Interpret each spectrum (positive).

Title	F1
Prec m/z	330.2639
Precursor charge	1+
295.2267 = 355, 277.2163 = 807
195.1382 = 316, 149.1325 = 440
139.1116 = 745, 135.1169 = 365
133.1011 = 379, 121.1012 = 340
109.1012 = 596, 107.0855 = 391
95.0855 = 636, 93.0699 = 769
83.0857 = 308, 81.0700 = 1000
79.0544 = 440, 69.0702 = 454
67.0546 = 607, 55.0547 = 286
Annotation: Ion formula C18H36NO4+; adduct and structure open. Elutes at 4.6 min.
Peak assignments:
55.0547 C4H7+
67.0546 C5H7+
69.0702 C5H9+
79.0544 C6H7+
81.0700 C6H9+
83.0857 C6H11+
93.0699 C7H9+
95.0855 C7H11+
107.0855 C8H11+
109.1012 C8H13+
121.1012 C9H13+
133.1011 C10H13+
135.1169 C10H15+
139.1116 C9H15O+
149.1325 C11H17+
277.2163 C18H29O2+ (2 H2O + NH3 lost)
295.2267 C18H31O3+ (H2O + NH3 lost)

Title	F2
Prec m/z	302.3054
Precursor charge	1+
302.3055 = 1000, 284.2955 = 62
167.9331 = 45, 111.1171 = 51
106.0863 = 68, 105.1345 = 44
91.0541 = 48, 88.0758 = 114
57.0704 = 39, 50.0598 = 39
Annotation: Ion formula C18H40NO2+; adduct and structure open. Elutes at 8.1 min.
Peak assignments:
57.0704 C4H9+
111.1171 C8H15+
284.2955 C18H38NO+ (H2O lost)
302.3055 C18H40NO2+ precursor

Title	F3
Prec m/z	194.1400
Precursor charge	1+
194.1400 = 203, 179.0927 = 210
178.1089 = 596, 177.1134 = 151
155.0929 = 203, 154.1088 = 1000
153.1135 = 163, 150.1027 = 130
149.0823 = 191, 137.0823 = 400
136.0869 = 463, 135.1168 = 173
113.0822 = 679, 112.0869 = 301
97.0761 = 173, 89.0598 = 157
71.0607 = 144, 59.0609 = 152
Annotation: Ion formula probably C9H16N5+. Elutes at 8.0 min.
Peak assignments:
59.0609 C2H7N2+
71.0607 C3H7N2+
97.0761 C5H9N2+ (C4H7N3 lost)
112.0869 C5H10N3+ (C4H6N2 lost)
113.0822 C4H9N4+ (C5H7N lost)
136.0869 C7H10N3+ (C2H6N2 lost)
137.0823 C6H9N4+ (C3H7N lost)
149.0823 C7H9N4+ (C2H7N lost)
150.1027 C8H12N3+ (CH4N2 lost)
153.1135 C7H13N4+ (C2H3N lost)
154.1088 C6H12N5+ (C3H4 lost)
178.1089 C8H12N5+ (CH4 lost)
194.1400 C9H16N5+ precursor

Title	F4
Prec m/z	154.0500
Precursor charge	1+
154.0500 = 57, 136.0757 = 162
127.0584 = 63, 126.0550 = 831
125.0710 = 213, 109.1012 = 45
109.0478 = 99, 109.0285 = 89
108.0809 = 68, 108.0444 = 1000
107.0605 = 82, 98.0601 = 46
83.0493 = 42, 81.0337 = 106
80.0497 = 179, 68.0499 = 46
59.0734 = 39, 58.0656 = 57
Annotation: Level 3: related to the [M+H]+ ion of 2,3,4-Trihydroxybenzaldehyde, O=Cc1ccc(O)c(O)c1O, with +HN -O (-0.9840 Da). So [M+H]+ of C7H7NO3. The formula is firmer than the structure. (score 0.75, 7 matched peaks). Elutes at 9.9 min.
Peak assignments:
80.0497 C5H6N+ (C2H2O3 lost)
81.0337 C5H5O+ (C2H3NO2 lost)
108.0444 C6H6NO+ (CH2O2 lost)
109.0285 C6H5O2+ (CH3NO lost)
126.0550 C6H8NO2+ (CO lost)
154.0500 C7H8NO3+ precursor

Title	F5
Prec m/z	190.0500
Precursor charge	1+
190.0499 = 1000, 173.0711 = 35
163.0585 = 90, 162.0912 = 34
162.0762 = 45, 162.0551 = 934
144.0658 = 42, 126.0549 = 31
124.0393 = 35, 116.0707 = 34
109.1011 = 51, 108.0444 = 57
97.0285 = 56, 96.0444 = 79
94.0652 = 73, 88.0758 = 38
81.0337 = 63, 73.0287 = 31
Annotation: C10H8NO3+; most likely C10H7NO3 as [M+H]+. No structure assigned. Elutes at 1.2 min.
Ranked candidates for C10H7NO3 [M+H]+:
Kynurenic acid, O=C(O)c1cc(=O)c2ccccc2[nH]1 (0.27)
8-hydroxy-2-methylquinoline-5,6-dione, Cc1ccc2c(n1)C(O)=CC(=O)C2=O (0.08)
not listed (0.65)
Peak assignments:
81.0337 C5H5O+
97.0285 C5H5O2+ (C5H3NO lost)
108.0444 C6H6NO+ (C4H2O2 lost)
162.0551 C9H8NO2+ (CO lost)
190.0499 C10H8NO3+ precursor

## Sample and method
Sample origin: Homo sapiens
MS platform: Q Exactive
Study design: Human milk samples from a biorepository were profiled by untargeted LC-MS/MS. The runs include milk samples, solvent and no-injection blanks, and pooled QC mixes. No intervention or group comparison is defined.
Run details: material: human milk
